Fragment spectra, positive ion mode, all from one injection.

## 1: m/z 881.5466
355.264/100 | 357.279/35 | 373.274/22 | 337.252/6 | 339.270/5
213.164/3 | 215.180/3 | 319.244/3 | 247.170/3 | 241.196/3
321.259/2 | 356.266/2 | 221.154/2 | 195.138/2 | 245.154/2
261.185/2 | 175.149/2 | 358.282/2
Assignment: Not annotated. It comes off at 971 s.

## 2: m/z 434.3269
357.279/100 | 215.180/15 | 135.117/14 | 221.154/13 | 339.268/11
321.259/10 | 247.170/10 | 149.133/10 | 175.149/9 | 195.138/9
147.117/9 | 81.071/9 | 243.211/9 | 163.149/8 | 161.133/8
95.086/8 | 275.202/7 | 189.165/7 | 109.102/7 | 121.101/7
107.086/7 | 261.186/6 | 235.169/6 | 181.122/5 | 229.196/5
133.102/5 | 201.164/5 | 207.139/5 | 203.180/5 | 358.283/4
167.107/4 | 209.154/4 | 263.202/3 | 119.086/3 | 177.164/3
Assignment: Tentative composition C26H44NO4+. Estimated probability 0.53. It comes off at 975 s.
Peaks:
  357.279 C24H37O2+ loss of C2H7NO2
  321.259 C24H33+
  275.202 C18H27O2+
  261.186 C17H25O2+
  247.170 C16H23O2+
  243.211 C18H27+
  235.169 C15H23O2+
  229.196 C17H25+
  221.154 C14H21O2+
  215.180 C16H23+
  207.139 C13H19O2+
  203.180 C15H23+
  201.164 C15H21+
  195.138 C12H19O2+
  189.165 C14H21+
  181.122 C11H17O2+
  175.149 C13H19+
  163.149 C12H19+
  161.133 C12H17+
  149.133 C11H17+
  147.117 C11H15+
  135.117 C10H15+
  133.102 C10H13+
  121.101 C9H13+
  109.102 C8H13+
  107.086 C8H11+
  95.086 C7H11+
  81.071 C6H9+

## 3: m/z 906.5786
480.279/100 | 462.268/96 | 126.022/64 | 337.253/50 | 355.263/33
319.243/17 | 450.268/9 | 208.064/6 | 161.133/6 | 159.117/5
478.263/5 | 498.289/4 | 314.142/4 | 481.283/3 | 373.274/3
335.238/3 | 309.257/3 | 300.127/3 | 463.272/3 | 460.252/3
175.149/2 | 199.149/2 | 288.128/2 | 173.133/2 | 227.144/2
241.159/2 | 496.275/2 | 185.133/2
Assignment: Ion C50H84NO11S+, likely [M+H]+ of C50H83NO11S; structure open. Estimated probability 0.90. It comes off at 977 s.
Peaks:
  462.268 C26H40NO4S+
  355.263 C24H35O2+
  337.253 C24H33O+
  319.243 C24H31+
  208.064 C7H14NO4S+
  161.133 C12H17+
  159.117 C12H15+
  126.022 C2H8NO3S+

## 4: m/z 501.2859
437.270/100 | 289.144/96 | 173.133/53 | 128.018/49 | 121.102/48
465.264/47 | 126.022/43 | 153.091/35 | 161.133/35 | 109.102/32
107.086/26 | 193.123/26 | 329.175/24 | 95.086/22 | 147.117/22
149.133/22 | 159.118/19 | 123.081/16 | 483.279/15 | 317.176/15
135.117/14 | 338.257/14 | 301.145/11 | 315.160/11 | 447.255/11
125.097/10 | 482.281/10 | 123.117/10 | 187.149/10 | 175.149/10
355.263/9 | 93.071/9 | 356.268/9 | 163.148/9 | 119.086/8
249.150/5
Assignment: Precursor ion composition C29H41O7+; no structure assigned. It comes off at 982 s.
Peaks:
  465.264 C29H37O5+ loss of 2 H2O
  447.255 C29H35O4+ loss of 3 H2O
  437.270 C28H37O4+ loss of CH2O2 + H2O
  355.263 C24H35O2+
  329.175 C20H25O4+
  317.176 C19H25O4+
  315.160 C19H23O4+
  301.145 C18H21O4+
  289.144 C17H21O4+
  249.150 C15H21O3+
  193.123 C12H17O2+
  187.149 C14H19+
  175.149 C13H19+
  173.133 C13H17+
  163.148 C12H19+
  161.133 C12H17+
  159.118 C12H15+
  153.091 C9H13O2+
  149.133 C11H17+
  147.117 C11H15+
  135.117 C10H15+
  125.097 C8H13O+
  123.117 C9H15+
  123.081 C8H11O+
  121.102 C9H13+
  119.086 C9H11+
  109.102 C8H13+
  107.086 C8H11+
  95.086 C7H11+
  93.071 C7H9+

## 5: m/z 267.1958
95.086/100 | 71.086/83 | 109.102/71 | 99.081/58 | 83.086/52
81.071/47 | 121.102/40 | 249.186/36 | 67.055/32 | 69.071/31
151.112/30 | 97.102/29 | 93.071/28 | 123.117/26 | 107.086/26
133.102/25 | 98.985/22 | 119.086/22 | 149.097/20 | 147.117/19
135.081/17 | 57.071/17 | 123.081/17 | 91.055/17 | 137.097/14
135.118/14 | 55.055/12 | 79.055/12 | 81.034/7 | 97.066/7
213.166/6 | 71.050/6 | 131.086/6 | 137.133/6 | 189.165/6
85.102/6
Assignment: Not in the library, but it fragments like FA 18:3;O offset by -28.0313 = -C2H4. So [M+H]+ of C16H26O3. Suggests C2H4 fewer (chain two carbons shorter). The link is tentative. It comes off at 985 s.
Peaks:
  249.186 C16H25O2+ loss of H2O
  151.112 C10H15O+
  147.117 C11H15+
  137.097 C9H13O+
  135.118 C10H15+
  135.081 C9H11O+
  133.102 C10H13+
  131.086 C10H11+
  123.117 C9H15+
  123.081 C8H11O+
  121.102 C9H13+
  119.086 C9H11+
  109.102 C8H13+
  107.086 C8H11+
  99.081 C6H11O+
  97.102 C7H13+
  97.066 C6H9O+
  95.086 C7H11+
  93.071 C7H9+
  91.055 C7H7+
  85.102 C6H13+
  83.086 C6H11+
  81.071 C6H9+
  81.034 C5H5O+
  79.055 C6H7+
  71.086 C5H11+
  71.050 C4H7O+
  69.071 C5H9+
  67.055 C5H7+
  57.071 C4H9+
  55.055 C4H7+

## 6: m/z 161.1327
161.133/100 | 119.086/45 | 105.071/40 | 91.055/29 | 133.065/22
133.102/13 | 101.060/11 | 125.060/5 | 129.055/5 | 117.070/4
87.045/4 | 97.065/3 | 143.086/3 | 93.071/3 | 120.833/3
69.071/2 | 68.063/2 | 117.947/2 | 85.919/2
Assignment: Ion formula C12H17+; adduct and structure open. Estimated probability 1.00. It comes off at 986 s.
Peaks:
  161.133 precursor
  133.102 C10H13+ loss of C2H4
  119.086 C9H11+ loss of C3H6
  117.070 C9H9+ loss of C3H8
  105.071 C8H9+ loss of C4H8
  93.071 C7H9+ loss of C5H8
  91.055 C7H7+ loss of C5H10
  69.071 C5H9+ loss of C7H8
Structure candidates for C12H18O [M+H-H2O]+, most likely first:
  Propofol, CC(C)c1cccc(C(C)C)c1O, p=18%
  p-Hydroxydiisopropylbenzene, CC(C)c1ccc(C(C)(C)O)cc1, p=4%
  something else, p=78%

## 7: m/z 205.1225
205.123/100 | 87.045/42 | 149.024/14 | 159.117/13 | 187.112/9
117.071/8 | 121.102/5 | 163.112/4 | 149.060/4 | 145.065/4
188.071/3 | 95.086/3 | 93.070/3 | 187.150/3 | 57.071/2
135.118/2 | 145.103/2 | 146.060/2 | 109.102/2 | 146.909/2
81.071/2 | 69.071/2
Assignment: Ion formula C13H17O2+; adduct and structure open. Estimated probability 0.99. It comes off at 987 s.
Peaks:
  205.123 precursor
  187.112 C13H15O+ loss of H2O
  163.112 C11H15O+ loss of C2H2O
  159.117 C12H15+ loss of CH2O2
  149.060 C9H9O2+ loss of C4H8
  145.103 C11H13+ loss of C2H4O2
  145.065 C10H9O+ loss of C3H8O
  135.118 C10H15+ loss of C3H2O2
  121.102 C9H13+ loss of C4H4O2
  117.071 C9H9+ loss of C4H8O2
  109.102 C8H13+ loss of C5H4O2
  95.086 C7H11+
  93.070 C7H9+
  87.045 C4H7O2+
  81.071 C6H9+
  69.071 C5H9+
  57.071 C4H9+

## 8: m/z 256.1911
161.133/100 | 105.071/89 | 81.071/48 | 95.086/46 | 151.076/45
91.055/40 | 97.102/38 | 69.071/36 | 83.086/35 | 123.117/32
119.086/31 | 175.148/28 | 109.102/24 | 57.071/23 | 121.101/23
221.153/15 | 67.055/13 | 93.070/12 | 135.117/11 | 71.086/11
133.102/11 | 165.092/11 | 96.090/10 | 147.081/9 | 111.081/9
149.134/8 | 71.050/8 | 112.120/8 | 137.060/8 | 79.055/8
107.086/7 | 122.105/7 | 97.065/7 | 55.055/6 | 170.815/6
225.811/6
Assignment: Ion C14H26NO3+, likely [M+NH4]+ of C14H22O3; structure open. Estimated probability 0.98. It comes off at 988 s.
Peaks:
  175.148 C13H19+ loss of CH7NO3
  161.133 C12H17+ loss of C2H9NO3
  149.134 C11H17+
  137.060 C8H9O2+
  135.117 C10H15+
  133.102 C10H13+
  123.117 C9H15+
  121.101 C9H13+
  119.086 C9H11+
  111.081 C7H11O+
  109.102 C8H13+
  107.086 C8H11+
  105.071 C8H9+
  97.102 C7H13+
  97.065 C6H9O+
  95.086 C7H11+
  93.070 C7H9+
  91.055 C7H7+
  83.086 C6H11+
  81.071 C6H9+
  79.055 C6H7+
  71.086 C5H11+
  71.050 C4H7O+
  69.071 C5H9+
  67.055 C5H7+
  57.071 C4H9+
  55.055 C4H7+

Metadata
Source: Mus musculus
Instrument: Q-Exactive
Study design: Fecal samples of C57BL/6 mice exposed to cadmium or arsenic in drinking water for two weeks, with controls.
Material: feces
Time: 2 weeks exposure
Strain: C57BL/6
Medium: drinking water
Method: nanoLC Q-Exactive positive DDA
Study: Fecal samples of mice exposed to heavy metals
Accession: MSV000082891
